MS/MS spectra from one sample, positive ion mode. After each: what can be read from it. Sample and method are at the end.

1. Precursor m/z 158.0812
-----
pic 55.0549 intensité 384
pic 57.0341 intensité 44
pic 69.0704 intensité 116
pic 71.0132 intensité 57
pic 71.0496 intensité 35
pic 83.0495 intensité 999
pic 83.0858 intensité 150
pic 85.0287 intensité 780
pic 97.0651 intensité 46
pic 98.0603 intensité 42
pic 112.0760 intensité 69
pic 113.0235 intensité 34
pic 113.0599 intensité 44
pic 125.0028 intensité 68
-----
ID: The ion is C7H12NO3+. (p = 1.00). Observed at 520 s.
Peak assignments: 113.0599 C6H9O2+ (CH3NO lost); 112.0760 C6H10NO+ (CH2O2 lost); 98.0603 C5H8NO+ (C2H4O2 lost); 97.0651 C6H9O+ (CH3NO2 lost); 85.0287 C4H5O2+ (C3H7NO lost); 83.0858 C6H11+ (CHNO3 lost); 83.0495 C5H7O+ (C2H5NO2 lost); 71.0132 C3H3O2+ (C4H9NO lost); 69.0704 C5H9+ (C2H3NO3 lost); 57.0341 C3H5O+; 55.0549 C4H7+

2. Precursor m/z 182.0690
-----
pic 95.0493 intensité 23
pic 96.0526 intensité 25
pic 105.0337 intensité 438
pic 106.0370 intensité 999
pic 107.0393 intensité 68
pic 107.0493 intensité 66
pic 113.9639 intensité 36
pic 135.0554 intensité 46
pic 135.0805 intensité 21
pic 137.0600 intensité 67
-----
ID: No confident match or formula. Observed at 523 s.

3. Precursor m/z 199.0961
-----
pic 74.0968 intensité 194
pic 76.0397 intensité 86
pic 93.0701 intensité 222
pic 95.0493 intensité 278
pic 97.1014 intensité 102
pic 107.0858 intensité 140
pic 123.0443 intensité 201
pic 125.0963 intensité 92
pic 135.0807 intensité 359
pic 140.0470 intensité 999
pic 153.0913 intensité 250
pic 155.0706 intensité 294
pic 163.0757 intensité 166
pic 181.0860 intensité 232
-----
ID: C10H15O4+; most likely C10H14O4 as [M+H]+. No structure assigned. (p = 0.80). Observed at 526 s.
Peak assignments: 181.0860 C10H13O3+ (H2O lost); 163.0757 C10H11O2+ (2 H2O lost); 155.0706 C8H11O3+ (C2H4O lost); 153.0913 C9H13O2+ (CH2O2 lost); 140.0470 C7H8O3+•; 135.0807 C9H11O+ (CH2O2 + H2O lost); 125.0963 C8H13O+ (C2H2O3 lost); 123.0443 C7H7O2+ (C3H8O2 lost); 107.0858 C8H11+ (C2H4O4 lost); 97.1014 C7H13+; 95.0493 C6H7O+; 93.0701 C7H9+

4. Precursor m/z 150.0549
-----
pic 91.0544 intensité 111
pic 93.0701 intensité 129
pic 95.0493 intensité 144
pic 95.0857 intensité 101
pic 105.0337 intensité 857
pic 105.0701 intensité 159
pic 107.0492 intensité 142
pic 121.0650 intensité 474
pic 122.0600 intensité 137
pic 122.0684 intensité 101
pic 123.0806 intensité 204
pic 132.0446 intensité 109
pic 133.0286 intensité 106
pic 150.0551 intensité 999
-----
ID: The ion is C8H8NO2+. (p = 1.00). Observed at 531 s.
Possible structures (probability): 4-hydroxy-l-phenylglycine, NC(C(=O)O)c1ccc(O)cc1 as [M+H-H2O]+ (0.11); alpha-Oxobenzeneacetamide, NC(=O)C(=O)c1ccccc1 as [M+H]+ (0.09); other (0.80)
Peak assignments: 150.0551 precursor; 133.0286 C8H5O2+ (NH3 lost); 132.0446 C8H6NO+ (H2O lost); 122.0600 C7H8NO+ (CO lost); 107.0492 C7H7O+ (HNCO lost); 105.0337 C7H5O+ (CH3NO lost); 95.0493 C6H7O+ (C2HNO lost); 91.0544 C7H7+ (CHNO2 lost)

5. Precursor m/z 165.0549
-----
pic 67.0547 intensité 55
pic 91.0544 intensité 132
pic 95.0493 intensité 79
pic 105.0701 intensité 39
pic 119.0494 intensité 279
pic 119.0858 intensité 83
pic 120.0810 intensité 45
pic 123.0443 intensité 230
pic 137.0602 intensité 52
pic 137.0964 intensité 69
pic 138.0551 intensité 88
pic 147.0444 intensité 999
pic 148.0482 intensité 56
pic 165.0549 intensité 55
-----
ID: Level 3: related to the [M+H-H2O]+ ion of 3,4-dihydroxyphenylglycol, OCC(O)c1ccc(O)c(O)c1, with +C (+12.0000 Da). That gives C9H9O3+. The scaffold is a hypothesis. Observed at 538 s.
Peak assignments: 165.0549 precursor; 147.0444 C9H7O2+ (H2O lost); 137.0602 C8H9O2+ (CO lost); 123.0443 C7H7O2+ (C2H2O lost); 119.0494 C8H7O+ (CH2O2 lost); 95.0493 C6H7O+ (C3H2O2 lost); 91.0544 C7H7+ (C2H2O3 lost)

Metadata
Sample origin: Homo sapiens
Mass spectrometer: Q Exactive
Study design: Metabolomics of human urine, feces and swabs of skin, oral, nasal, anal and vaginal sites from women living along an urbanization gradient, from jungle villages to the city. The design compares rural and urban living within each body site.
This injection: method: C18 positive ESI, Q Exactive; material: urine; clinical group: healthy; extract: methanol
Project: Amerindians UrbanizationGradient
